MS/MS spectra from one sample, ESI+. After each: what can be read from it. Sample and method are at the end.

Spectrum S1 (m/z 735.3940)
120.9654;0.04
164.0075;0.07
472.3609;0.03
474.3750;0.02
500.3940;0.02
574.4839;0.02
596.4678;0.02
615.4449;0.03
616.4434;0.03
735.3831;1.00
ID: Unknown. Eluted at 715 s.

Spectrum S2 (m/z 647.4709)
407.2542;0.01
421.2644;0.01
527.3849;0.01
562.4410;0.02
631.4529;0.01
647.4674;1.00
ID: Unknown. Eluted at 726 s.

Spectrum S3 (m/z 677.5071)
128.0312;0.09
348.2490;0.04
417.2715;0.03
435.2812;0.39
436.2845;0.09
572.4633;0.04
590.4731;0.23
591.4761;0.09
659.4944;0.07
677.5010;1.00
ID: C37H70N2NaO7+; most likely C37H70N2O7 as [M+Na]+. No structure assigned. Class: Carboxylic acids and derivatives. Eluted at 767 s.
Ranked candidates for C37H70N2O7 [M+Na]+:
- 0.48 CC(C)CCCCCCCCCCCC(=O)OC(CCCCCCCCCCCC(C)C)CC(=O)NCC(=O)NC(CO)C(=O)O
- 0.07 NAGlySer 15:0/17:0, CCCCCCCCCCCCCCC(=O)OC(CCCCCCCC)CCCCCCCC(=O)NCC(=O)NC(CO)C(=O)O
- 0.05 CCCC(C)CCCCCCCCCC(CC(=O)NCC(=O)NC(CO)C(=O)O)OC(=O)CCCCCCCCCCCC(C)C
- 0.40 not listed
Peak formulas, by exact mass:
- 128.0312 C3H7NNaO3+
- 348.2490 C19H35NNaO3+
- 417.2715 C22H38N2NaO4+
- 435.2812 C22H40N2NaO5+
- 590.4731 C34H65NNaO5+ (loss of C3H5NO2)
- 659.4944 C37H68N2NaO6+ (loss of H2O)
- 677.5010 C37H70N2NaO7+ (precursor)

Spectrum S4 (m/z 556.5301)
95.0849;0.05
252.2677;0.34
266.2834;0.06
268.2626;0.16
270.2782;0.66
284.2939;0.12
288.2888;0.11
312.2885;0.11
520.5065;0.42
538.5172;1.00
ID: C34H70NO4+; most likely C34H69NO4 as [M+H]+. No structure assigned. Class: Sphingolipids. Eluted at 783 s.
Peak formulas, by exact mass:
- 95.0849 C7H11+
- 252.2677 C17H34N+
- 266.2834 C18H36N+
- 268.2626 C17H34NO+
- 270.2782 C17H36NO+
- 284.2939 C18H38NO+
- 288.2888 C17H38NO2+
- 312.2885 C19H38NO2+
- 520.5065 C34H66NO2+ (loss of 2 H2O)
- 538.5172 C34H68NO3+ (loss of H2O)

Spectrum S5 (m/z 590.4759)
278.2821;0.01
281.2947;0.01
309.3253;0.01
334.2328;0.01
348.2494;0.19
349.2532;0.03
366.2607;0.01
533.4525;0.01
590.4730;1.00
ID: C34H65NNaO5+; most likely C34H65NO5 as [M+Na]+. No structure assigned. Class: Carboxylic acids and derivatives. Eluted at 809 s.
Ranked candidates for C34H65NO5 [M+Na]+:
- 0.49 CC(C)CCCCCCCCCCCC(=O)OC(CCCCCCCCCCCC(C)C)CC(=O)NCC(=O)O
- 0.16 NAGly 15:0/17:0, CCCCCCCCCCCCCCC(=O)OC(CCCCCCCC)CCCCCCCC(=O)NCC(=O)O
- 0.05 CCCCCCCCCCCCCCC(CC(=O)NCC(=O)O)OC(=O)CCCCCCCCCCCC(C)C
- 0.30 not listed
Peak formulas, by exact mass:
- 348.2494 C19H35NNaO3+
- 366.2607 C19H37NNaO4+
- 590.4730 C34H65NNaO5+ (precursor)

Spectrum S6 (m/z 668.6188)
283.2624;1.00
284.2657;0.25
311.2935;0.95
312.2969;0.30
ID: Tentative composition C41H82NO5+. Eluted at 813 s.
Peak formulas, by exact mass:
- 283.2624 C18H35O2+
- 311.2935 C20H39O2+

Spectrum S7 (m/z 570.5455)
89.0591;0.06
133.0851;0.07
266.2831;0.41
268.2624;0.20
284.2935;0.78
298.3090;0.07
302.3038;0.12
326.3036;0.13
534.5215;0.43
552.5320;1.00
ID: C35H72NO4+; most likely C35H71NO4 as [M+H]+. No structure assigned. Class: Sphingolipids. Eluted at 820 s.
Peak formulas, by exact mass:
- 266.2831 C18H36N+
- 268.2624 C17H34NO+
- 284.2935 C18H38NO+
- 298.3090 C19H40NO+
- 302.3038 C18H40NO2+
- 326.3036 C20H40NO2+
- 534.5215 C35H68NO2+ (loss of 2 H2O)
- 552.5320 C35H70NO3+ (loss of H2O)

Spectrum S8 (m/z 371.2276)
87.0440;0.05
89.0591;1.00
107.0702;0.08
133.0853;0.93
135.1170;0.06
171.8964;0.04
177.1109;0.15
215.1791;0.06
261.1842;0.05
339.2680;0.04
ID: [M+H]+ of C16H34O9: Octaethylene glycol, OCCOCCOCCOCCOCCOCCOCCOCCO, or an isomer much like it. Class: Organooxygen compounds. Eluted at 858 s.
Ranked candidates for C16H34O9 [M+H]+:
- 0.45 Octaethylene glycol, OCCOCCOCCOCCOCCOCCOCCOCCO
- 0.55 not listed
Peak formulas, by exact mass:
- 87.0440 C4H7O2+
- 89.0591 C4H9O2+
- 107.0702 C4H11O3+
- 133.0853 C6H13O3+
- 135.1170 C10H15+
- 177.1109 C8H17O4+

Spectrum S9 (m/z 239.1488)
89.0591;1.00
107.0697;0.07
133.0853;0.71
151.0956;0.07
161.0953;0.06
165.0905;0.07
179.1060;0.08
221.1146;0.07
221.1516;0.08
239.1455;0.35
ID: Composition C10H23O6+; not identified further. Class: Organooxygen compounds. Possibly formed in the source. Eluted at 863 s.
Peak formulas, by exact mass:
- 89.0591 C4H9O2+
- 107.0697 C4H11O3+
- 133.0853 C6H13O3+
- 151.0956 C6H15O4+ (loss of C4H8O2)
- 239.1455 C10H23O6+ (precursor)

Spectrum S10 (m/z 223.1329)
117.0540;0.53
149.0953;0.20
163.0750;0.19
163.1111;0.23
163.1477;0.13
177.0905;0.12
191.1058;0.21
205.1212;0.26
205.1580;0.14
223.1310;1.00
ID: Composition C13H19O3+; not identified further. Eluted at 873 s.
Peak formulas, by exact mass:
- 117.0540 C5H9O3+
- 149.0953 C10H13O+ (loss of C3H6O2)
- 163.0750 C10H11O2+ (loss of C3H8O)
- 163.1111 C11H15O+ (loss of C2H4O2)
- 177.0905 C11H13O2+ (loss of C2H6O)
- 191.1058 C12H15O2+ (loss of CH4O)
- 205.1212 C13H17O2+ (loss of H2O)
- 223.1310 C13H19O3+ (precursor)

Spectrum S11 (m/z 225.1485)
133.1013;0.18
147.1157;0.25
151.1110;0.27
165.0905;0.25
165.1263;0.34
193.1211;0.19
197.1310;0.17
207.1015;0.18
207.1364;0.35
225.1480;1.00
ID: Composition C13H21O3+; not identified further. Eluted at 880 s.
Peak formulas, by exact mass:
- 133.1013 C10H13+ (loss of C3H8O3)
- 147.1157 C11H15+ (loss of C2H6O3)
- 151.1110 C10H15O+ (loss of C3H6O2)
- 165.0905 C10H13O2+ (loss of C3H8O)
- 165.1263 C11H17O+ (loss of C2H4O2)
- 193.1211 C12H17O2+ (loss of CH4O)
- 207.1364 C13H19O2+ (loss of H2O)
- 225.1480 C13H21O3+ (precursor)

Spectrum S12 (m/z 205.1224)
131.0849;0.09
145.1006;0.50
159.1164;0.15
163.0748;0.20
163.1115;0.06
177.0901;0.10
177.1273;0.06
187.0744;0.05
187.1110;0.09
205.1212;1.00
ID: Composition C13H17O2+; not identified further. Eluted at 887 s.
Peak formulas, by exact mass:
- 131.0849 C10H11+ (loss of C3H6O2)
- 145.1006 C11H13+ (loss of C2H4O2)
- 159.1164 C12H15+ (loss of CH2O2)
- 163.0748 C10H11O2+ (loss of C3H6)
- 163.1115 C11H15O+ (loss of C2H2O)
- 177.0901 C11H13O2+ (loss of C2H4)
- 177.1273 C12H17O+ (loss of CO)
- 187.1110 C13H15O+ (loss of H2O)
- 205.1212 C13H17O2+ (precursor)

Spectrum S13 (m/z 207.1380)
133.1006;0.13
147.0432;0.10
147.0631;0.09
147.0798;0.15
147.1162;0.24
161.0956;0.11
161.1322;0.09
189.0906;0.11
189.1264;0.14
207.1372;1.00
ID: Composition C13H19O2+; not identified further. Eluted at 889 s.
Peak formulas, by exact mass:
- 133.1006 C10H13+ (loss of C3H6O2)
- 147.0798 C10H11O+ (loss of C3H8O)
- 147.1162 C11H15+ (loss of C2H4O2)
- 161.0956 C11H13O+ (loss of C2H6O)
- 161.1322 C12H17+ (loss of CH2O2)
- 189.1264 C13H17O+ (loss of H2O)
- 207.1372 C13H19O2+ (precursor)

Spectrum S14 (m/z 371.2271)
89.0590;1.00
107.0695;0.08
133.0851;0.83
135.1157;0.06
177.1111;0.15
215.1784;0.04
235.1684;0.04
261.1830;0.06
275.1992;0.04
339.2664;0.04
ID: [M+H]+ of C16H34O9: Octaethylene glycol, OCCOCCOCCOCCOCCOCCOCCOCCO, or an isomer much like it. Class: Organooxygen compounds. Eluted at 901 s.
Ranked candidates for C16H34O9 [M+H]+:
- 0.45 Octaethylene glycol, OCCOCCOCCOCCOCCOCCOCCOCCO
- 0.55 not listed
Peak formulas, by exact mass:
- 89.0590 C4H9O2+
- 107.0695 C4H11O3+
- 133.0851 C6H13O3+
- 135.1157 C10H15+
- 177.1111 C8H17O4+
- 235.1684 C15H23O2+

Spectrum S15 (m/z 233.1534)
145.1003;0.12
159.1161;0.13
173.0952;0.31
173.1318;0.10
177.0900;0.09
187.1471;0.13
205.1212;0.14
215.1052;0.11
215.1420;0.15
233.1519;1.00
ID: Composition C15H21O2+; not identified further. Eluted at 905 s.
Peak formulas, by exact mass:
- 145.1003 C11H13+ (loss of C4H8O2)
- 159.1161 C12H15+ (loss of C3H6O2)
- 173.0952 C12H13O+ (loss of C3H8O)
- 173.1318 C13H17+ (loss of C2H4O2)
- 177.0900 C11H13O2+ (loss of C4H8)
- 187.1471 C14H19+ (loss of CH2O2)
- 205.1212 C13H17O2+ (loss of C2H4)
- 215.1420 C15H19O+ (loss of H2O)
- 233.1519 C15H21O2+ (precursor)

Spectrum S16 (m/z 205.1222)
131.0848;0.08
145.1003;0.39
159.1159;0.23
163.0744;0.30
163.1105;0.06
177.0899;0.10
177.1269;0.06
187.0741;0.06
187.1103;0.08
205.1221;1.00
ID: Composition C13H17O2+; not identified further. Eluted at 912 s.
Peak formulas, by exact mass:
- 131.0848 C10H11+ (loss of C3H6O2)
- 145.1003 C11H13+ (loss of C2H4O2)
- 159.1159 C12H15+ (loss of CH2O2)
- 163.0744 C10H11O2+ (loss of C3H6)
- 163.1105 C11H15O+ (loss of C2H2O)
- 177.0899 C11H13O2+ (loss of C2H4)
- 177.1269 C12H17O+ (loss of CO)
- 187.1103 C13H15O+ (loss of H2O)
- 205.1221 C13H17O2+ (precursor)

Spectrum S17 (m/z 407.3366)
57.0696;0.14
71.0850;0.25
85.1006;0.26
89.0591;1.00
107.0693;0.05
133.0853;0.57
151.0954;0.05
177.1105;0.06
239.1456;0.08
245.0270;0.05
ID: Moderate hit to Laureth-5, CCCCCCCCCCCCOCCOCCOCCOCCOCCO; C22H46O6 as [M+H]+. The formula is firmer than the structure. The spectrum does not place double bonds or branches. Belongs to Organooxygen compounds. Eluted at 951 s.
Peak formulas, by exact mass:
- 57.0696 C4H9+
- 71.0850 C5H11+
- 85.1006 C6H13+
- 151.0954 C6H15O4+

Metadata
Source given for the study: environmental samples
Instrument: LTQ Orbitrap Elite
Setting: river water (Tijuana River)
Site: Tijuana River
Extract: PPL solid-phase extraction
Latitude and longitude as deposited: 32.55 N, 117.08 W
Material: seawater or river water
Method: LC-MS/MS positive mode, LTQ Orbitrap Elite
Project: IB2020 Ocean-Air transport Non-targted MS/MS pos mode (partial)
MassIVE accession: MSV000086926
